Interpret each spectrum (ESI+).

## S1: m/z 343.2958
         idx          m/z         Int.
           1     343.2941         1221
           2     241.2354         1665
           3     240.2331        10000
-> Ion formula C19H39N2O3+; adduct and structure open. Confidence 1.00. Observed at 4.9 min.

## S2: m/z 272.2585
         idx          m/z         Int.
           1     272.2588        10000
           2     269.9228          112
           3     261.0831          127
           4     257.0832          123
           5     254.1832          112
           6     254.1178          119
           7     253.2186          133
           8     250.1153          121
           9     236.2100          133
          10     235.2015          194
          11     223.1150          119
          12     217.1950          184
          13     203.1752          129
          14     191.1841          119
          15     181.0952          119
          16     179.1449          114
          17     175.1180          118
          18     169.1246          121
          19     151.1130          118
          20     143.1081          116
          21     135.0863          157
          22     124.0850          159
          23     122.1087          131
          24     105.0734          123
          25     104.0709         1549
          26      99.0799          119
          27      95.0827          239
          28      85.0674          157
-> Fragment formulas: 104.0709 C4H10NO2+, 99.0799 C6H11O+. Ion formula C16H34NO2+; adduct and structure open. Confidence 0.98. Observed at 5.2 min.

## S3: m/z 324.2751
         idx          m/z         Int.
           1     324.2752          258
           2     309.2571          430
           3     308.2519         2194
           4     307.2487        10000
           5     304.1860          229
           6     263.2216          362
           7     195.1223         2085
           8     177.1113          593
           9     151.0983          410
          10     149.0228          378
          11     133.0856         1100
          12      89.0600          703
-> Fragments: 307.2487 C16H35O5+, 195.1223 C8H19O5+, 133.0856 C6H13O3+. Likely formula C16H34O5 ([M+NH4]+, ion C16H38NO5+). Confidence 0.98. Observed at 5.4 min.
Ranked candidates for C16H34O5 [M+NH4]+: CCCCCCCCOCCOCCOCCOCCO: 0.47; 2-[2-[2-[2-(6-methylheptoxy)ethoxy]ethoxy]ethoxy]ethanol, CC(C)CCCCCOCCOCCOCCOCCO: 0.11; 2-[2-[2-[2-(5-methylheptoxy)ethoxy]ethoxy]ethoxy]ethanol, CCC(C)CCCCOCCOCCOCCOCCO: 0.09; 2-[2-[2-[2-(3-methylheptoxy)ethoxy]ethoxy]ethoxy]ethanol, CCCCC(C)CCOCCOCCOCCOCCO: 0.06; not listed: 0.27

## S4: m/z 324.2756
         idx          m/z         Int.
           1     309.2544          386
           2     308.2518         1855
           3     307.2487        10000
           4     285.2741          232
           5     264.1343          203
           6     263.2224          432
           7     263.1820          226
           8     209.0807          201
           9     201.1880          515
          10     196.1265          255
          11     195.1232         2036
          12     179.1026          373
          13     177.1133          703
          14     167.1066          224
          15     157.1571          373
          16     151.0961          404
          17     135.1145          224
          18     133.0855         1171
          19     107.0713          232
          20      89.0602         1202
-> Main product ions: 307.2487 C16H35O5+, 195.1232 C8H19O5+, 133.0855 C6H13O3+, 89.0602 C4H9O2+. Likely formula C16H34O5 ([M+NH4]+, ion C16H38NO5+). Likely class: Organooxygen compounds. Confidence 0.97. Observed at 5.4 min.
Ranked candidates for C16H34O5 [M+NH4]+: CCCCCCCCOCCOCCOCCOCCO: 0.47; 2-[2-[2-[2-(6-methylheptoxy)ethoxy]ethoxy]ethoxy]ethanol, CC(C)CCCCCOCCOCCOCCOCCO: 0.11; 2-[2-[2-[2-(5-methylheptoxy)ethoxy]ethoxy]ethoxy]ethanol, CCC(C)CCCCOCCOCCOCCOCCO: 0.09; 2-[2-[2-[2-(3-methylheptoxy)ethoxy]ethoxy]ethoxy]ethanol, CCCCC(C)CCOCCOCCOCCOCCO: 0.06; not listed: 0.27

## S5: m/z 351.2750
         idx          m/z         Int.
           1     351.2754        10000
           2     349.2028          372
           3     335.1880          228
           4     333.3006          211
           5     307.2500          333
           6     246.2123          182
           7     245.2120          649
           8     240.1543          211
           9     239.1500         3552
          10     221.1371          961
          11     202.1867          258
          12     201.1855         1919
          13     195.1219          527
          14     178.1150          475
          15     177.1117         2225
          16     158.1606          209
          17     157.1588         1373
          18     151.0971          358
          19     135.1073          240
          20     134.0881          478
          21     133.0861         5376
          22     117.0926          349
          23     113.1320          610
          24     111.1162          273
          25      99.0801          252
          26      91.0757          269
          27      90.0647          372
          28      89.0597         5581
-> Assigned ions: 239.1500 C10H23O6+, 133.0861 C6H13O3+, 89.0597 C4H9O2+. Likely formula C18H38O6 ([M+H]+, ion C18H39O6+). Likely class: Organooxygen compounds. Confidence 0.99. Observed at 5.4 min.
Ranked candidates for C18H38O6 [M+H]+: 3,6,9,12,15-Pentaoxatricosan-1-ol, CCCCCCCCOCCOCCOCCOCCOCCO: 0.27; not listed: 0.73

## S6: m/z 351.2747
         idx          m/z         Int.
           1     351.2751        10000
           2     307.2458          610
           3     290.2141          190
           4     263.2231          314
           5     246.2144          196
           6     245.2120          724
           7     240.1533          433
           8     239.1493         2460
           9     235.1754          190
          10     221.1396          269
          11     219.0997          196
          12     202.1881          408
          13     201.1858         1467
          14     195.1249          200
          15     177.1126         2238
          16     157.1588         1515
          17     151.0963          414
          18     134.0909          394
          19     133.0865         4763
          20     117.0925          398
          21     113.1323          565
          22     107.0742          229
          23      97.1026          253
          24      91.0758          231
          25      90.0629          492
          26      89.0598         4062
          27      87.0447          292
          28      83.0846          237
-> Fragment formulas: 239.1493 C10H23O6+, 177.1126 C8H17O4+, 133.0865 C6H13O3+, 89.0598 C4H9O2+. Likely formula C18H38O6 ([M+H]+, ion C18H39O6+). Confidence 0.98. Observed at 5.5 min.
Ranked candidates for C18H38O6 [M+H]+: 3,6,9,12,15-Pentaoxatricosan-1-ol, CCCCCCCCOCCOCCOCCOCCOCCO: 0.27; not listed: 0.73

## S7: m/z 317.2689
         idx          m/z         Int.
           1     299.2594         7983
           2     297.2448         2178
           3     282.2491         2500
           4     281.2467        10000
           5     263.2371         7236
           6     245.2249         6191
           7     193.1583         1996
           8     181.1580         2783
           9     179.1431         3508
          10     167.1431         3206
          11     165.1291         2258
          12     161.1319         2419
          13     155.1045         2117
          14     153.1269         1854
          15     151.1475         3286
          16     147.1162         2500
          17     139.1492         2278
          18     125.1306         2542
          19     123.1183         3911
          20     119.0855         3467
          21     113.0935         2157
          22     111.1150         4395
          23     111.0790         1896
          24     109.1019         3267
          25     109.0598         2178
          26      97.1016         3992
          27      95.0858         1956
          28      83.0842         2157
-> Assigned ions: 299.2594 C18H35O3+, 281.2467 C18H33O2+. Likely formula C18H36O4 ([M+H]+, ion C18H37O4+). Confidence 0.99. Observed at 5.8 min.
Ranked candidates for C18H36O4 [M+H]+: 9,10-Dihydroxystearic acid, CCCCCCCCC(O)C(O)CCCCCCCC(=O)O: 0.04; 9,12-dihydroxy stearic acid, CCCCCCC(O)CCC(O)CCCCCCCC(=O)O: 0.03; 9,18-dihydroxyoctadecanoic acid, O=C(O)CCCCCCCC(O)CCCCCCCCCO: 0.03; not listed: 0.90

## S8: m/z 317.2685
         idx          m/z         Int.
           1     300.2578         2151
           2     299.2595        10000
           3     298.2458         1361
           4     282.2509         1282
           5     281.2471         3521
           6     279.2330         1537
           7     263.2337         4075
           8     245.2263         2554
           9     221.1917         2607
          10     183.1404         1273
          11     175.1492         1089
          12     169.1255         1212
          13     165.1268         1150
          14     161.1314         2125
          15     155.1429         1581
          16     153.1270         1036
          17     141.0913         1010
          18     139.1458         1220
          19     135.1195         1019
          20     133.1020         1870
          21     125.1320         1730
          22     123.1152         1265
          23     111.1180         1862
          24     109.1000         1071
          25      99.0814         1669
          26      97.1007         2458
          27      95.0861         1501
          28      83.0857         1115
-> Main product ions: 299.2595 C18H35O3+, 281.2471 C18H33O2+, 245.2263 C18H29+. Likely formula C18H36O4 ([M+H]+, ion C18H37O4+). Confidence 0.99. Observed at 5.9 min.
Ranked candidates for C18H36O4 [M+H]+: 10,18-dihydroxyoctadecanoic acid, O=C(O)CCCCCCCCC(O)CCCCCCCCO: 0.06; 9,10-Dihydroxystearic acid, CCCCCCCCC(O)C(O)CCCCCCCC(=O)O: 0.06; not listed: 0.88

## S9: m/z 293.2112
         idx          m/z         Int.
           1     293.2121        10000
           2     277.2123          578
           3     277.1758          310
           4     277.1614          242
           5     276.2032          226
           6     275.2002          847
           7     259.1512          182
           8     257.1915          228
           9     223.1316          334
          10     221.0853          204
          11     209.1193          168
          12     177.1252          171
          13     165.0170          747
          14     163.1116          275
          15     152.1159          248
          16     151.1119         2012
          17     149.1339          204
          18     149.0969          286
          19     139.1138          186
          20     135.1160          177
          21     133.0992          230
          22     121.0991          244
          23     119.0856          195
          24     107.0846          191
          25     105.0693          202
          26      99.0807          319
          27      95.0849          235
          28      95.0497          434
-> Fragments: 275.2002 C18H27O2+, 223.1316 C13H19O3+, 151.1119 C10H15O+, 149.0969 C10H13O+, 99.0807 C6H11O+, 95.0497 C6H7O+. Ion formula C18H29O3+; adduct and structure open. Confidence 0.99. Observed at 5.9 min.

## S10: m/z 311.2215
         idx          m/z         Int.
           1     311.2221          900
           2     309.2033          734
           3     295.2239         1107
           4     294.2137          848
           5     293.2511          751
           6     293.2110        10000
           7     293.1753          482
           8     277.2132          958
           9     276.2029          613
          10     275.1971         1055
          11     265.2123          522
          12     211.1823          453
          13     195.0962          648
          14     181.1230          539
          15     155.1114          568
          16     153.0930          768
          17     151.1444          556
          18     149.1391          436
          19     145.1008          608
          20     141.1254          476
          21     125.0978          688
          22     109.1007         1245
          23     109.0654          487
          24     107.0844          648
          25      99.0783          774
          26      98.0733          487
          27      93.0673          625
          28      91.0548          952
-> Peaks explained: 293.2110 C18H29O3+, 109.1007 C8H13+. Likely formula C18H30O4 ([M+H]+, ion C18H31O4+). Confidence 0.91. Observed at 5.9 min.

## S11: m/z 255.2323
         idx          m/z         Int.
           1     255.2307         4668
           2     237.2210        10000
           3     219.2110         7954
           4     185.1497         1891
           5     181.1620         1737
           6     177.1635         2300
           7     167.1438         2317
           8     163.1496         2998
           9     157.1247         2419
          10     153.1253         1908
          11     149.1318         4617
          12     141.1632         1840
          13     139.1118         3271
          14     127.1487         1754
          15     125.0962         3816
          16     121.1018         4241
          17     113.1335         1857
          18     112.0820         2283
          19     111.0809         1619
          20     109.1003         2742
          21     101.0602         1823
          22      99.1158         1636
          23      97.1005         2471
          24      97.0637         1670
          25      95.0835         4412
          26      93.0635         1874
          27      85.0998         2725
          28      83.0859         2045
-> Main product ions: 237.2210 C16H29O+, 219.2110 C16H27+, 139.1118 C9H15O+, 125.0962 C8H13O+, 121.1018 C9H13+, 109.1003 C8H13+. Ion formula C16H31O2+; adduct and structure open. Confidence 1.00. Observed at 6.0 min.

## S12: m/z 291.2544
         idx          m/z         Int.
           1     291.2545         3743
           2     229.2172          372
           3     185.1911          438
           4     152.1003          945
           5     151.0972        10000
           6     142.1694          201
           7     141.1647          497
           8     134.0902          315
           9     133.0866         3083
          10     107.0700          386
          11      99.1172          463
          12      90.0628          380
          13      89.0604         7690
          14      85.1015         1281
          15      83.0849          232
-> Fragment formulas: 151.0972 C6H15O4+, 141.1647 C10H21+, 99.1172 C7H15+, 85.1015 C6H13+. Likely formula C16H34O4 ([M+H]+, ion C16H35O4+). Confidence 0.96. Observed at 6.2 min.
Ranked candidates for C16H34O4 [M+H]+: 2-[2-(2-decoxyethoxy)ethoxy]ethanol, CCCCCCCCCCOCCOCCOCCO: 0.30; 2-[2-[2-(8-methylnonoxy)ethoxy]ethoxy]ethanol, CC(C)CCCCCCCOCCOCCOCCO: 0.16; 2-[2-[2-(7-methylnonoxy)ethoxy]ethoxy]ethanol, CCC(C)CCCCCCOCCOCCOCCO: 0.06; 2-[2-[2-(3-methylnonoxy)ethoxy]ethoxy]ethanol, CCCCCCC(C)CCOCCOCCOCCO: 0.06; not listed: 0.42

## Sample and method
Listed for the study as a whole: Homo sapiens, environmental samples
Mass spectrometer: maXis
Preparation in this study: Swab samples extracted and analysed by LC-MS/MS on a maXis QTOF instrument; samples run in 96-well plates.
Run details: material: house wall surface
Data set: Amazon skin and environmental samples
Tags: Amazon, skin, environment
